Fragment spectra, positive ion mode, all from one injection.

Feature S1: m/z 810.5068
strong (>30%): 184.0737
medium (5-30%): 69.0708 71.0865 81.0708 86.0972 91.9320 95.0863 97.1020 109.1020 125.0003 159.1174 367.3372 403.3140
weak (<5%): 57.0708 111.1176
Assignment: Precursor ion composition C47H73NO8P+; no structure assigned. Elutes at 1008 s.
Assigned peaks: 367.3372 C27H43+; 159.1174 C12H15+; 125.0003 C2H6O4P+; 111.1176 C8H15+; 109.1020 C8H13+; 97.1020 C7H13+; 95.0863 C7H11+; 86.0972 C5H12N+; 81.0708 C6H9+; 71.0865 C5H11+; 69.0708 C5H9+; 57.0708 C4H9+

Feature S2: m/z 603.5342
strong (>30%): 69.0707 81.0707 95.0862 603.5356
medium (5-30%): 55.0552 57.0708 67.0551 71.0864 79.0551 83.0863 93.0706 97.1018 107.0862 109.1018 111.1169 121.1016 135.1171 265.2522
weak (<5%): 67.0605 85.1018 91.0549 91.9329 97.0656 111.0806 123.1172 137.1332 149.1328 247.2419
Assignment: Likely formula C39H72O5 ([M+H-H2O]+, ion C39H71O4+). Class: Glycerolipids. Elutes at 1005 s.
Assigned peaks: 603.5356 C39H71O4+ (precursor); 265.2522 C18H33O+; 149.1328 C11H17+; 135.1171 C10H15+; 123.1172 C9H15+; 121.1016 C9H13+; 111.1169 C8H15+; 111.0806 C7H11O+; 109.1018 C8H13+; 107.0862 C8H11+; 97.1018 C7H13+; 95.0862 C7H11+; 93.0706 C7H9+; 85.1018 C6H13+; 83.0863 C6H11+; 81.0707 C6H9+; 79.0551 C6H7+; 71.0864 C5H11+; 69.0707 C5H9+; 67.0551 C5H7+; 57.0708 C4H9+; 55.0552 C4H7+

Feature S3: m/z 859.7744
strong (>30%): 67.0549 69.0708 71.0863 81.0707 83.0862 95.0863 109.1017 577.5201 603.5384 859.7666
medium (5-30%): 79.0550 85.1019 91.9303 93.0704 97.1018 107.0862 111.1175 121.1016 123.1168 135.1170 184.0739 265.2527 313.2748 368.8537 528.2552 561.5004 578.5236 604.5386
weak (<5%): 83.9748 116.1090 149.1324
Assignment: Likely formula C55H102O6 ([M+H]+, ion C55H103O6+). Class: Glycerolipids. Elutes at 1005 s.
Assigned peaks: 603.5384 C39H71O4+; 577.5201 C37H69O4+; 313.2748 C19H37O3+; 265.2527 C18H33O+; 149.1324 C11H17+; 135.1170 C10H15+; 123.1168 C9H15+; 121.1016 C9H13+; 111.1175 C8H15+; 109.1017 C8H13+; 107.0862 C8H11+; 97.1018 C7H13+; 95.0863 C7H11+; 93.0704 C7H9+; 85.1019 C6H13+; 83.0862 C6H11+; 81.0707 C6H9+; 79.0550 C6H7+; 71.0863 C5H11+; 69.0708 C5H9+; 67.0549 C5H7+

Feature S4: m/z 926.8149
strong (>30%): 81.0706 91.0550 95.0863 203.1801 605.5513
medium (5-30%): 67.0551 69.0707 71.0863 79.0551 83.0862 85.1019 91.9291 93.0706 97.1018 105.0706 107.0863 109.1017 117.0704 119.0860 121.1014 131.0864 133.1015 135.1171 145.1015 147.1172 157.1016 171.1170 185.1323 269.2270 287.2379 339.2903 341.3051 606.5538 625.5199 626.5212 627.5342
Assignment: Composition C59H108NO6+; not identified further. Class: Glycerolipids. Elutes at 1007 s.
Assigned peaks: 627.5342 C41H71O4+; 625.5199 C41H69O4+; 605.5513 C39H73O4+; 341.3051 C21H41O3+; 339.2903 C21H39O3+; 287.2379 C20H31O+; 269.2270 C20H29+; 203.1801 C15H23+; 185.1323 C14H17+; 171.1170 C13H15+; 157.1016 C12H13+; 147.1172 C11H15+; 145.1015 C11H13+; 135.1171 C10H15+; 133.1015 C10H13+; 131.0864 C10H11+; 121.1014 C9H13+; 119.0860 C9H11+; 117.0704 C9H9+; 109.1017 C8H13+; 107.0863 C8H11+; 105.0706 C8H9+; 97.1018 C7H13+; 95.0863 C7H11+; 93.0706 C7H9+; 91.0550 C7H7+; 85.1019 C6H13+; 83.0862 C6H11+; 81.0706 C6H9+; 79.0551 C6H7+; 71.0863 C5H11+; 69.0707 C5H9+; 67.0551 C5H7+

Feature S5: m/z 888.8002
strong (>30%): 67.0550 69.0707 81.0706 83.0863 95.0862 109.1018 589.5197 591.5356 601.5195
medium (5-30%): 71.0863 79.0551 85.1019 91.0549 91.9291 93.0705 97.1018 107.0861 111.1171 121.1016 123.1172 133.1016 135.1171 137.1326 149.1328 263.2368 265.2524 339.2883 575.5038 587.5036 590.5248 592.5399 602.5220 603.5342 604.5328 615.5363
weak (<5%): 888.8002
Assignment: Level 3: TG 53:3 | C56H102O6 | [M+NH4]+. Only the total of carbons and double bonds is known. Elutes at 1004 s.
Assigned peaks: 888.8002 C56H106NO6+ (precursor); 615.5363 C40H71O4+; 604.5328 C38H70NO4+; 603.5342 C39H71O4+; 601.5195 C39H69O4+; 591.5356 C38H71O4+; 589.5197 C38H69O4+; 587.5036 C38H67O4+; 575.5038 C37H67O4+; 265.2524 C18H33O+; 263.2368 C18H31O+; 149.1328 C11H17+; 137.1326 C10H17+; 135.1171 C10H15+; 133.1016 C10H13+; 123.1172 C9H15+; 121.1016 C9H13+; 111.1171 C8H15+; 109.1018 C8H13+; 107.0861 C8H11+; 97.1018 C7H13+; 95.0862 C7H11+; 93.0705 C7H9+; 91.0549 C7H7+; 85.1019 C6H13+; 83.0863 C6H11+; 81.0706 C6H9+; 79.0551 C6H7+; 71.0863 C5H11+; 69.0707 C5H9+; 67.0550 C5H7+

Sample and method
Sample origin: Homo sapiens
MS platform: Q-Exactive
Preparation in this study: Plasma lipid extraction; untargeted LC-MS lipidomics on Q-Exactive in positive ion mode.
Material: plasma
Clinical group: early-stage lung cancer
Method: positive mode LC-MS, Q-Exactive
Data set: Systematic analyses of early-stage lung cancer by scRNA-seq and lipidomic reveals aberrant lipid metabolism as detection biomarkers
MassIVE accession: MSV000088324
